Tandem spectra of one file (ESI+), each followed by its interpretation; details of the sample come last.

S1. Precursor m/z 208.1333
208.132/5 C12H18NO2+ precursor
166.086/30 C9H12NO2+ loss of C3H6
162.091/12 C10H12NO+ loss of C2H6O
120.081/100 C8H10N+ loss of C4H8O2
ID: The ion is C12H18NO2+. Class: Carboxylic acids and derivatives. Retention time: 13.4 min.

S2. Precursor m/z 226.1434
226.143/72 C12H20NO3+ precursor
208.132/100 C12H18NO2+ loss of H2O
166.086/5 C9H12NO2+ loss of C3H8O
138.091/29 C8H12NO+ loss of C4H8O2
71.050/9 C4H7O+ loss of C8H13NO2
ID: Ion C12H20NO3+, likely [M+H]+ of C12H19NO3; structure open. Retention time: 13.4 min.

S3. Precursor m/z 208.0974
166.086/32 C9H12NO2+ loss of C2H2O
162.091/13 C10H12NO+ loss of CH2O2
120.081/100 C8H10N+ phenylalanine immonium
ID: N-acetylphenylalanine, C11H13NO3, [M+H]+, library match (level 2). SMILES CC(=O)NC(Cc1ccccc1)C(=O)O. Compound class: Organic acids and derivatives > Carboxylic acids and derivatives. Retention time: 13.4 min.

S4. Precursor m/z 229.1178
192.978/5
190.822/5
183.112/59 C9H15N2O2+ loss of CH2O2
183.023/8
166.084/6
127.050/9 C5H7N2O2+ loss of C5H10O2
115.050/13 C4H7N2O2+ loss of C6H10O2
113.060/12 C6H9O2+ loss of C4H8N2O2
105.100/6
98.024/43 C4H4NO2+ loss of C6H13NO2
95.086/8 C7H11+ loss of C3H6N2O4
86.097/100 C5H12N+ loss of C5H5NO4
85.065/7 C5H9O+ loss of C5H8N2O3
84.081/5 C5H10N+ loss of C5H7NO4
62.969/5
ID: Ion C10H17N2O4+, likely [M+H]+ of C10H16N2O4; structure open. Class: Carboxylic acids and derivatives. Retention time: 13.4 min.
Chance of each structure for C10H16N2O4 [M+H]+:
- 0.16 CC(C)CC(NC(=O)C=CC(N)=O)C(=O)O (in silico)
- 0.05 CCC(C)C(NC(=O)C=CC(N)=O)C(=O)O (in silico)
- 0.79 other

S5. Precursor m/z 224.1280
224.127/100 C12H18NO3+ precursor
206.117/47 C12H16NO2+ loss of H2O
182.080/7 C9H12NO3+ loss of C3H6
180.103/6 C10H14NO2+ loss of C2H4O
178.122/7 C11H16NO+ loss of CH2O2
178.086/9 C10H12NO2+ loss of C2H6O
176.039/5
164.106/11 C10H14NO+ loss of C2H4O2
164.070/7 C9H10NO2+ loss of C3H8O
152.070/16 C8H10NO2+ loss of C4H8O
150.091/5 C9H12NO+ loss of C3H6O2
142.867/4
136.076/14 C8H10NO+ loss of C4H8O2
120.081/6 C8H10N+ loss of C4H8O3
118.033/4
74.108/3
60.045/4 C2H6NO+ loss of C10H12O2
ID: The ion is C12H18NO3+. Retention time: 13.4 min.

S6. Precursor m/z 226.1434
226.143/75 C12H20NO3+ precursor
208.132/100 C12H18NO2+ loss of H2O
166.086/4 C9H12NO2+ loss of C3H8O
138.091/32 C8H12NO+ loss of C4H8O2
71.050/10 C4H7O+ loss of C8H13NO2
ID: Ion C12H20NO3+, likely [M+H]+ of C12H19NO3; structure open. Retention time: 13.4 min.

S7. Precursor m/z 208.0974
166.086/32 C9H12NO2+ loss of C2H2O
162.091/14 C10H12NO+ loss of CH2O2
120.081/100 C8H10N+ phenylalanine immonium
ID: Neutral formula C11H13NO3 ([M+H]+); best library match N-acetylphenylalanine, SMILES CC(=O)NC(Cc1ccccc1)C(=O)O. Class: Carboxylic acids and derivatives. Retention time: 13.4 min.

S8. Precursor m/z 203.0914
203.091/32 C9H15O5+ precursor
161.080/4
113.059/17 C6H9O2+ loss of C3H6O3
101.060/6 C5H9O2+ loss of C4H6O3
83.050/100 C5H7O+ loss of C4H8O4
71.050/5 C4H7O+ loss of C5H8O4
55.055/8 C4H7+ loss of C5H8O5
ID: Ion C9H15O5+, likely [M+H]+ of C9H14O5; structure open. Class: Carboxylic acids and derivatives. Retention time: 13.4 min.
Chance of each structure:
- 0.11 CC(=O)OCC12COC(C)(OC1)OC2 as [M+H]+
- 0.11 [3-(acetyloxymethyl)oxetan-3-yl]methyl acetate, CC(=O)OCC1(COC(C)=O)COC1 as [M+H]+
- 0.10 CC(=O)OCC(CO)(CO)COC(C)=O as [M+H-H2O]+
- 0.68 other

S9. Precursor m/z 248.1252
248.125/100 C12H19NNaO3+ precursor
212.112/4
202.107/20
188.070/17
184.096/20 C9H14NO3+ loss of C3H5Na
166.085/11 C9H12NO2+ loss of C3H7NaO
134.044/9
116.034/13 C4H6NO3+ loss of C8H13Na
116.016/4
91.886/3
86.097/17 C5H12N+ loss of C7H7NaO3
69.070/4 C5H9+ loss of C7H10NNaO3
51.982/3
ID: Ion C12H19NNaO3+, likely [M+Na]+ of C12H19NO3; structure open. Another ion of the same compound would help confirm this. Retention time: 13.4 min.

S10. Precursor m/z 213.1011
213.101/50 C13H13N2O+ precursor
195.091/100 C13H11N2+ loss of H2O
87.100/4
86.097/5
70.066/6 C4H8N+ loss of C9H5NO
ID: Ion C13H13N2O+, likely [M+H]+ of C13H12N2O; structure open. Retention time: 13.4 min.
Chance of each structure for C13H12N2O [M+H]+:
- 0.17 Cordysinin C, CC(O)c1nccc2c1[nH]c1ccccc12
- 0.05 2-(9H-beta-Carbolin-1-yl)ethanol, OCCc1nccc2c1[nH]c1ccccc12
- 0.03 1-(9H-pyrido[3,4-b]indol-3-yl)ethanol, CC(O)c1cc2c(cn1)[nH]c1ccccc12
- 0.75 other

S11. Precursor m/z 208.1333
208.132/6 C12H18NO2+ precursor
166.086/31 C9H12NO2+ loss of C3H6
162.091/13 C10H12NO+ loss of C2H6O
120.081/100 C8H10N+ loss of C4H8O2
ID: The ion is C12H18NO2+. Class: Carboxylic acids and derivatives. Retention time: 13.4 min.

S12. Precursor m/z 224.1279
224.127/100 C12H18NO3+ precursor
206.117/44 C12H16NO2+ loss of H2O
199.796/4
182.080/10 C9H12NO3+ loss of C3H6
178.121/6 C11H16NO+ loss of CH2O2
178.085/9 C10H12NO2+ loss of C2H6O
176.038/5
164.107/17 C10H14NO+ loss of C2H4O2
164.070/7 C9H10NO2+ loss of C3H8O
152.070/12 C8H10NO2+ loss of C4H8O
150.091/10 C9H12NO+ loss of C3H6O2
136.075/12 C8H10NO+ loss of C4H8O2
120.080/6 C8H10N+ loss of C4H8O3
118.032/6
79.034/3
72.005/3
60.045/6 C2H6NO+ loss of C10H12O2
ID: The ion is C12H18NO3+. Retention time: 13.4 min.

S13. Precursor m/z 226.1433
226.143/74 C12H20NO3+ precursor
208.132/100 C12H18NO2+ loss of H2O
166.085/5 C9H12NO2+ loss of C3H8O
138.091/30 C8H12NO+ loss of C4H8O2
71.050/11 C4H7O+ loss of C8H13NO2
ID: Ion C12H20NO3+, likely [M+H]+ of C12H19NO3; structure open. Retention time: 13.4 min.

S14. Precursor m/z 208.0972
166.086/30 C9H12NO2+ loss of C2H2O
162.091/12 C10H12NO+ loss of CH2O2
120.081/100 C8H10N+ phenylalanine immonium
ID: C11H13NO3, seen as [M+H]+. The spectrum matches N-acetylphenylalanine, c1(CC(NC(C)=O)C(=O)O)ccccc1 (MSI level 2). Class: Organic acids and derivatives / Carboxylic acids and derivatives. Retention time: 13.4 min.

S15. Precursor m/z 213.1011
213.102/49 C13H13N2O+ precursor
195.091/100 C13H11N2+ loss of H2O
86.097/4
70.066/3
ID: Ion C13H13N2O+, likely [M+H]+ of C13H12N2O; structure open. Retention time: 13.4 min.
Chance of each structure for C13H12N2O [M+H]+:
- 0.17 Cordysinin C, CC(O)c1nccc2c1[nH]c1ccccc12
- 0.05 2-(9H-beta-Carbolin-1-yl)ethanol, OCCc1nccc2c1[nH]c1ccccc12
- 0.03 1-(9H-pyrido[3,4-b]indol-3-yl)ethanol, CC(O)c1cc2c(cn1)[nH]c1ccccc12
- 0.75 other

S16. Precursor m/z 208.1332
208.132/7 C12H18NO2+ precursor
166.086/31 C9H12NO2+ loss of C3H6
162.091/14 C10H12NO+ loss of C2H6O
120.081/100 C8H10N+ loss of C4H8O2
ID: The ion is C12H18NO2+. Class: Carboxylic acids and derivatives. Retention time: 13.4 min.

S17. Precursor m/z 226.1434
226.143/85 C12H20NO3+ precursor
208.132/100 C12H18NO2+ loss of H2O
166.086/5 C9H12NO2+ loss of C3H8O
138.091/34 C8H12NO+ loss of C4H8O2
71.050/9 C4H7O+ loss of C8H13NO2
ID: Ion C12H20NO3+, likely [M+H]+ of C12H19NO3; structure open. Retention time: 13.4 min.

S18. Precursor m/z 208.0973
166.086/34 C9H12NO2+ loss of C2H2O
162.091/14 C10H12NO+ loss of CH2O2
120.081/100 C8H10N+ phenylalanine immonium
ID: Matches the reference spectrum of N-acetylphenylalanine. Formula C11H13NO3, ion [M+H]+, structure CC(=O)NC(Cc1ccccc1)C(=O)O. Compound class: Organic acids and derivatives / Carboxylic acids and derivatives. Retention time: 13.4 min.

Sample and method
Sample origin: Streptomyces coelicolor
MS platform: Diones UltiMate 3000
Preparation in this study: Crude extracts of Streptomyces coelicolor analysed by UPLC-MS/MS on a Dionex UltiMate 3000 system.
Dataset: Streptomyces data August 2019
Keywords: Streptomyces
